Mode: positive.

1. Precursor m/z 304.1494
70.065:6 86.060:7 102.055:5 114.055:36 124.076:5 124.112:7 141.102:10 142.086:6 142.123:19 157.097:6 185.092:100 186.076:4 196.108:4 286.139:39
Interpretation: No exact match. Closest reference: Deoxymugineic acid (DMA), O=C(O)C(O)CCNC(CCN1CCC1C(=O)O)C(=O)O ([M+H]+ 305.1343), shifted by -0.9840 (+HN -O). Formula C12H21N3O6, [M+H]+. Likely change: O replaced by NH (such as acid to amide). The formula is firmer than the structure. RT = 1.1 min.
Annotated peaks: 70.065: C4H8N+ | 86.060: C4H8NO+ | 102.055: C4H8NO2+ | 114.055: C5H8NO2+ (C7H14N2O4 lost) | 141.102: C7H13N2O+ (C5H9NO5 lost) | 142.086: C7H12NO2+ (C5H10N2O4 lost) | 157.097: C7H13N2O2+ (C5H9NO4 lost) | 185.092: C8H13N2O3+ (C4H9NO3 lost) | 186.076: C8H12NO4+ (C4H10N2O2 lost) | 196.108: C9H14N3O2+ (C3H8O4 lost) | 286.139: C12H20N3O5+ (H2O lost)

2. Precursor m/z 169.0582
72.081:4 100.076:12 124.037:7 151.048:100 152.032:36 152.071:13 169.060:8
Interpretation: C5H10N2O3, seen as [M+Na]+; assigned to Glutamine, NC(=O)CCC(N)C(=O)O. Likely class: Carboxylic acids and derivatives. RT = 1.1 min.
Candidates for C5H10N2O3 [M+Na]+, with the chance of each: Glutamine, NC(=O)CCC(N)C(=O)O, p=0.91 | none of these, p=0.09
Annotated peaks: 72.081: C4H10N+ (CNNaO3 lost) | 100.076: C5H10NO+ (NNaO2 lost) | 124.037: C4H7NNaO2+ (CH3NO lost) | 151.048: C5H8N2NaO2+ (H2O lost) | 152.032: C5H7NNaO3+ (NH3 lost) | 169.060: C5H10N2NaO3+ precursor

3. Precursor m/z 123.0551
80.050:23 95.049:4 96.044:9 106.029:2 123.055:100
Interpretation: Composition C6H7N2O+; not identified further. RT = 1.2 min.
Annotated peaks: 80.050: C5H6N+ (HNCO lost) | 96.044: C5H6NO+ (HCN lost) | 106.029: C6H4NO+ (NH3 lost) | 123.055: C6H7N2O+ precursor

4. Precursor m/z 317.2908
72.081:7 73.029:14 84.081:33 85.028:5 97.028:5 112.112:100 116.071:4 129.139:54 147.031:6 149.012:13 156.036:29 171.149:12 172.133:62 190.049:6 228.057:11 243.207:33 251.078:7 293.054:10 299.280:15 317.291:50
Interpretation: C16H37N4O2+; most likely C16H36N4O2 as [M+H]+. No structure assigned. RT = 1.3 min.
Candidates for C16H36N4O2 [M+H]+, with the chance of each: NCCCNCCCCNCCCNC(=O)CCCCCO (in silico), p=0.12 | CC(C)CC(O)C(=O)NCCCNCCCCNCCCN (in silico), p=0.05 | none of these, p=0.83
Annotated peaks: 72.081: C4H10N+ | 73.029: C3H5O2+ | 84.081: C5H10N+ | 85.028: C4H5O2+ | 97.028: C5H5O2+ | 112.112: C7H14N+ | 116.071: C5H10NO2+ | 129.139: C7H17N2+ (C9H20N2O2 lost) | 171.149: C9H19N2O+ (C7H18N2O lost) | 172.133: C9H18NO2+ (C7H19N3 lost) | 243.207: C13H27N2O2+ (C3H10N2 lost) | 299.280: C16H35N4O+ (H2O lost) | 317.291: C16H37N4O2+ precursor

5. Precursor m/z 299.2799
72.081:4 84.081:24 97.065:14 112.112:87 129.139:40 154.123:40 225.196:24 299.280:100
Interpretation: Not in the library, but it fragments like N1-acetylspermine (CC(=O)NCCCNCCCCNCCCN) offset by +54.0470 = +C4H6. Likely C16H34N4O, observed as [M+H]+. Treat the relationship as a lead only. RT = 1.5 min.
Annotated peaks: 72.081: C4H10N+ | 84.081: C5H10N+ | 112.112: C7H14N+ (C9H21N3O lost) | 129.139: C7H17N2+ (C9H18N2O lost) | 154.123: C9H16NO+ (C7H19N3 lost) | 225.196: C13H25N2O+ (C3H10N2 lost) | 299.280: C16H35N4O+ precursor

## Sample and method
Species: Solanum lycopersicum
Acquired on: Q Exactive
Study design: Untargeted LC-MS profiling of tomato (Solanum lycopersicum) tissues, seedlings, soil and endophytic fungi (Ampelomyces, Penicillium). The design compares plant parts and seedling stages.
Material: Seedling
Extract: methanol-water (1:1)
Method: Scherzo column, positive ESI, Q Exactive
Time: 1 days post planting
Project: Tomato Endophyte Positive Mode
Tags: Tomato, Endophyte
